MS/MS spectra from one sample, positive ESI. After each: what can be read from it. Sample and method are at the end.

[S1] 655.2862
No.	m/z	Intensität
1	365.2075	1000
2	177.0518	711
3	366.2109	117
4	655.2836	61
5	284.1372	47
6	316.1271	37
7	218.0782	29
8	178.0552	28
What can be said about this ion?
Unknown. It comes off at 7.4 min.

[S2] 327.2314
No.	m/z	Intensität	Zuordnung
1	327.2306	1000	precursor
2	295.2046	479	C21H27O+
3	267.2099	220	C20H27+
4	187.1476	177	C14H19+
5	277.1942	149	C21H25+
6	189.1632	133	C14H21+
7	253.1577	127	C18H21O+
8	145.1007	121	C11H13+
9	235.1474	86
10	139.0750	73	C8H11O2+
11	185.1319	72	C14H17+
12	309.2201	70	C22H29O+
13	239.1422	70	C17H19O+
14	199.1475	64	C15H19+
15	81.0697	62	C6H9+
16	109.0645	56	C7H9O+
17	211.1113	55	C15H15O+
18	225.1270	54	C16H17O+
19	296.2081	54
20	252.1502	53	C18H20O+•
21	147.1163	51	C11H15+
22	157.1007	48	C12H13+
Identity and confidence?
Composition C22H31O2+; not identified further. It comes off at 7.4 min.

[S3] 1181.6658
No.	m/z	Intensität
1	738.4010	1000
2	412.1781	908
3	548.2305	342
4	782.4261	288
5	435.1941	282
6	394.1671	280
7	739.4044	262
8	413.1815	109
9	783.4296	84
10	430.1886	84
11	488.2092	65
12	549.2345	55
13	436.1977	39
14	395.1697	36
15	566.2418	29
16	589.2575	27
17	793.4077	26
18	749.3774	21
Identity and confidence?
No confident match or formula. It comes off at 7.4 min.

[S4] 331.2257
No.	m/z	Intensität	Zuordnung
1	163.1476	1000	C12H19+
2	188.0549	886
3	304.1898	576
4	152.0338	497
5	109.1009	271	C8H13+
6	170.0443	253
7	107.0853	222	C8H11+
8	331.2260	218	precursor
9	102.0548	218
10	314.1744	207
11	147.1164	204	C11H15+
12	313.2153	193	C21H29O2+
13	81.0697	188	C6H9+
14	84.0442	181
15	135.1165	172	C10H15+
16	144.0652	169
17	133.1009	158	C10H13+
18	161.1321	155	C12H17+
19	141.0543	152	C7H9O3+
20	189.1269	150	C13H17O+
21	123.0437	147	C7H7O2+
22	95.0489	143	C6H7O+
Identity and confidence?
Composition C21H31O3+; not identified further. It comes off at 7.4 min.

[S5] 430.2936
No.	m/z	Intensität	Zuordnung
1	214.1068	1000	C10H16NO4+
2	412.2832	698	C26H38NO3+
3	170.1170	306	C9H16NO2+
4	182.1171	253	C10H16NO2+
5	394.2728	144	C26H36NO2+
6	413.2866	129
7	340.2259	109	C22H30NO2+
8	161.1320	107	C12H17+
9	358.2362	100	C22H32NO3+
10	430.2938	90	precursor
11	196.0961	70	C10H14NO3+
12	316.2257	65	C20H30NO2+
13	196.1328	63	C11H18NO2+
14	225.1632	61	C17H21+
15	215.1102	61
16	163.1477	55	C12H19+
17	388.2834	52	C24H38NO3+
18	213.1630	50	C16H21+
19	384.2887	45	C25H38NO2+
20	243.1737	44	C17H23O+
21	119.0852	44	C9H11+
22	231.1737	40	C16H23O+
What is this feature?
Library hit: CCC(C)c1c(O)c(C(=O)C2C3C(C)CC(C)CC3C=CC2C2(C)OC2C)c(O)n1C; C26H39NO4; [M+H]+. It comes off at 7.4 min.

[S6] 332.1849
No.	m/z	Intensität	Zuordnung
1	163.1476	1000	C12H19+
2	332.1847	990	precursor
3	188.0549	913
4	304.1898	569	C18H26NO3+
5	152.0338	551	C7H6NO3+
6	170.0443	249	C7H8NO4+
7	102.0547	232	C4H8NO2+
8	84.0442	198	C4H6NO+
9	314.1740	191	C19H24NO3+
10	107.0853	178	C8H11+
11	147.1164	172	C11H15+
12	144.0651	160	C6H10NO3+
13	81.0697	152	C6H9+
14	133.1008	152	C10H13+
15	161.1320	150	C12H17+
16	189.1269	148	C13H17O+
17	109.1009	137	C8H13+
18	135.1165	114	C10H15+
19	141.0543	97	C7H9O3+
20	288.1585	93	C17H22NO3+
21	156.0650	91	C7H10NO3+
22	126.0183	91	C5H4NO3+
What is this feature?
Composition C19H26NO4+; not identified further. It comes off at 7.5 min.

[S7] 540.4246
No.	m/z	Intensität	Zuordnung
1	340.3198	1000	C21H42NO2+
2	540.4244	509	precursor
3	283.2623	457	C18H35O2+
4	123.1165	383	C9H15+
5	102.0911	291	C5H12NO+
6	81.0697	123	C6H9+
7	341.3231	122
8	84.0806	56	C5H10N+
9	284.2658	48
10	366.3354	43	C23H44NO2+
11	62.0601	41	C2H8NO+
12	300.2888	30
13	95.0852	24
14	67.0542	21
15	57.0701	21
Annotation?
Composition C31H58NO6+; not identified further. Class: Fatty Acyls. It comes off at 7.5 min.

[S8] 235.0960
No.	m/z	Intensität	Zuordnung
1	235.0952	1000	precursor
2	217.0853	869	C13H13O3+
3	175.1112	712
4	203.1061	684
5	191.0697	535	C11H11O3+
6	155.0698	468	C8H11O3+
7	95.0489	457	C6H7O+
8	123.0437	450	C7H7O2+
9	189.0905	359	C12H13O2+
10	185.0956	355
11	161.0956	317	C11H13O+
12	175.0750	294	C11H11O2+
13	157.1007	269	C12H13+
14	179.1060	240	C11H15O2+
15	81.0697	202	C6H9+
16	165.0543	178	C9H9O3+
17	159.0800	156	C11H11O+
18	57.0706	147	C4H9+
19	185.0594	141	C12H9O2+
20	143.0852	127	C11H11+
21	217.1181	123
22	125.0594	116	C7H9O2+
Identity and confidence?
Composition C13H15O4+; not identified further. It comes off at 7.5 min.

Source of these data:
Species: Alternaria
Mass spectrometer: Q Exactive
Study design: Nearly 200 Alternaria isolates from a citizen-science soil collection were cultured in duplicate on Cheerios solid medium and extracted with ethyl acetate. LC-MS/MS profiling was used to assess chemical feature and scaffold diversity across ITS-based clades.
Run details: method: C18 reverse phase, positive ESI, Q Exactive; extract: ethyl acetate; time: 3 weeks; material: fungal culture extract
Study: Chemical and Genetic Fungal Diversity
Tags: LCMS, ALTERNARIA
